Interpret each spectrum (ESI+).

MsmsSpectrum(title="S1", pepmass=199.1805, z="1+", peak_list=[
    (55.0548, 2.77),
    (72.0449, 6.70, "C3H6NO+"),
    (74.0970, 100.00, "C4H12N+"),
    (83.0858, 7.02, "C6H11+"),
    (100.0761, 29.71, "C5H10NO+ loss of C6H13N"),
    (199.1808, 26.17, "precursor")
])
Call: Likely formula C11H22N2O ([M+H]+, ion C11H23N2O+). Class: Organic carbonic acids and derivatives. Retention 10.5 min.
Ranked candidates for C11H22N2O [M+H]+: 3-cyclohexyl-1,1-diethylurea, CCN(CC)C(=O)NC1CCCCC1 (20%); none of these (80%)

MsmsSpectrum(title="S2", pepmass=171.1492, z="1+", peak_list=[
    (55.0549, 9.23, "C4H7+"),
    (72.0450, 91.41, "C3H6NO+ loss of C6H13N"),
    (83.0861, 26.49, "C6H11+ loss of C3H8N2O"),
    (89.0714, 100.00, "C3H9N2O+ loss of C6H10"),
    (89.9402, 2.80),
    (130.9667, 2.07),
    (148.9769, 6.30),
    (171.1492, 96.29, "precursor")
])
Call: Likely formula C9H18N2O ([M+H]+, ion C9H19N2O+). Retention 10.3 min.
Ranked candidates for C9H18N2O [M+H]+: 3-Cyclohexyl-1,1-dimethylurea, CN(C)C(=O)NC1CCCCC1 (28%); none of these (72%)

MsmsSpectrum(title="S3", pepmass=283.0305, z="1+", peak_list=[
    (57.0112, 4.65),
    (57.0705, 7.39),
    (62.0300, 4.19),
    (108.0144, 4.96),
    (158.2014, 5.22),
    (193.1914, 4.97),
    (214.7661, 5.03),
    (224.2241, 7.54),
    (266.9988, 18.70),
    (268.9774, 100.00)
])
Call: Unknown. Retention 10.3 min.

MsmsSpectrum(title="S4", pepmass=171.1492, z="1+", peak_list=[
    (55.0550, 8.51, "C4H7+"),
    (72.0450, 85.89, "C3H6NO+ loss of C6H13N"),
    (83.0861, 25.68, "C6H11+ loss of C3H8N2O"),
    (89.0714, 100.00, "C3H9N2O+ loss of C6H10"),
    (89.9403, 2.10),
    (107.9503, 2.24),
    (148.9771, 7.09),
    (171.1493, 95.75, "precursor")
])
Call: Likely formula C9H18N2O ([M+H]+, ion C9H19N2O+). Retention 10.4 min.
Ranked candidates for C9H18N2O [M+H]+: 3-Cyclohexyl-1,1-dimethylurea, CN(C)C(=O)NC1CCCCC1 (28%); none of these (72%)

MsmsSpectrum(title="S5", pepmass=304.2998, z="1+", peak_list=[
    (58.0658, 31.57, "C3H8N+"),
    (91.0547, 100.00, "C7H7+"),
    (212.2372, 38.11, "C14H30N+ loss of C7H8"),
    (220.1634, 3.85),
    (220.1856, 3.31),
    (304.2996, 86.33, "precursor")
])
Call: Benzododecinium, CCCCCCCCCCCC[N+](C)(C)Cc1ccccc1 or a close isomer (C21H38N, [M]+). Class: Benzene and substituted derivatives. Retention 10.5 min.
Ranked candidates for C21H38N [M]+: Benzododecinium, CCCCCCCCCCCC[N+](C)(C)Cc1ccccc1 (97%); none of these (3%)

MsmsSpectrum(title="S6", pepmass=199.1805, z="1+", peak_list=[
    (55.0549, 3.02),
    (69.0706, 2.39),
    (72.0448, 5.27, "C3H6NO+"),
    (74.0971, 100.00, "C4H12N+"),
    (83.0860, 5.38, "C6H11+"),
    (100.0761, 30.64, "C5H10NO+ loss of C6H13N"),
    (199.1805, 24.44, "precursor")
])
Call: Likely formula C11H22N2O ([M+H]+, ion C11H23N2O+). Class: Organic carbonic acids and derivatives. Retention 10.4 min.
Ranked candidates for C11H22N2O [M+H]+: 3-cyclohexyl-1,1-diethylurea, CCN(CC)C(=O)NC1CCCCC1 (20%); none of these (80%)

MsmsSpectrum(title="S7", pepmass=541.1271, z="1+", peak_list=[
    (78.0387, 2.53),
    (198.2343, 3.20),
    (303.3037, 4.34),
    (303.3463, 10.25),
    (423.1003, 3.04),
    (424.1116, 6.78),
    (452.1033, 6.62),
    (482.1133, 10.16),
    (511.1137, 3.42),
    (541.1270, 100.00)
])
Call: Not annotated. Retention 10.4 min.

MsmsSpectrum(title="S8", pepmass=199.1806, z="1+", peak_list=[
    (55.0550, 3.19),
    (69.0705, 2.97),
    (72.0449, 6.57, "C3H6NO+"),
    (74.0970, 100.00, "C4H12N+"),
    (83.0860, 7.35, "C6H11+"),
    (100.0761, 31.71, "C5H10NO+ loss of C6H13N"),
    (117.1022, 2.53),
    (199.1807, 27.51, "precursor")
])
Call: Likely formula C11H22N2O ([M+H]+, ion C11H23N2O+). Class: Organic carbonic acids and derivatives. Retention 10.3 min.
Ranked candidates for C11H22N2O [M+H]+: 3-cyclohexyl-1,1-diethylurea, CCN(CC)C(=O)NC1CCCCC1 (20%); none of these (80%)

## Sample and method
Source: Synechococcus elongatus PCC 7942
Acquired on: Q Exactive HF
Study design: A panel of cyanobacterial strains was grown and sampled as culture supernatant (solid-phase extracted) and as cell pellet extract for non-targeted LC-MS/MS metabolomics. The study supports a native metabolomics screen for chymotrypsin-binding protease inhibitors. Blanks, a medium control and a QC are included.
Sample: material: cell pellet; method: C18 reverse phase, positive ESI, Q Exactive HF; extract: methanol-water (4:1)
Title: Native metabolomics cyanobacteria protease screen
